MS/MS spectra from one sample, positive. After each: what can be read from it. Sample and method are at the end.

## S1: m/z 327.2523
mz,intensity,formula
81.0704,26,C6H9+
83.0859,23,C6H11+
89.0600,16,
95.0859,28,C7H11+
97.1013,21,C7H13+
109.1012,27,C8H13+
111.1168,15,C8H15+
123.1166,15,C9H15+
129.9875,13,
133.0858,13,
217.1952,15,C16H25+
235.2056,15,C16H27O+ loss of C3H8O3
271.2262,35,C16H31O3+ loss of C3H4O
327.2523,100,precursor
Ion formula C19H35O4+; adduct and structure open. Eluted at 230 s. Energy setting: 25.

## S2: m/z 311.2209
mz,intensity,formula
81.0703,46,C6H9+
90.9769,81,
95.0856,66,C7H11+
97.1015,34,C7H13+
109.1013,43,C8H13+
123.1168,30,C9H15+
135.1170,30,C10H15+
141.1273,30,C9H17O+
247.2062,31,C17H27O+ loss of CH2O2 + H2O
251.2008,32,C16H27O2+ loss of C2H4O2
265.9146,31,
275.2004,84,C18H27O2+ loss of 2 H2O
293.2108,100,C18H29O3+ loss of H2O
311.2220,32,precursor
Ion formula C18H31O4+; adduct and structure open. Eluted at 231 s. Energy setting: 25.

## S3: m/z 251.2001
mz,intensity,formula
81.0702,8,C6H9+
93.0702,7,C7H9+
95.0859,11,C7H11+
107.0858,7,C8H11+
109.1013,7,C8H13+
119.0854,7,C9H11+
121.1013,11,C9H13+
127.1113,6,C8H15O+
133.1010,9,C10H13+
135.0802,10,C9H11O+
135.1166,8,C10H15+
215.1793,21,C16H23+ loss of 2 H2O
233.1895,21,C16H25O+ loss of H2O
251.2001,100,precursor
Ion formula C16H27O2+; adduct and structure open. Eluted at 231 s. Energy setting: 25.

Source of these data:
Source: Homo sapiens
MS platform: ABI Sciex 6600 TripleTOF
Study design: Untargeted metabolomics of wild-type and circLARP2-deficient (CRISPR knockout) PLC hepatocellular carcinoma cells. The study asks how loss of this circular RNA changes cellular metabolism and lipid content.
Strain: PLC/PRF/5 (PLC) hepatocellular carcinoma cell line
Genotype: circLARP2 knockout
Material: Cultured cells
Run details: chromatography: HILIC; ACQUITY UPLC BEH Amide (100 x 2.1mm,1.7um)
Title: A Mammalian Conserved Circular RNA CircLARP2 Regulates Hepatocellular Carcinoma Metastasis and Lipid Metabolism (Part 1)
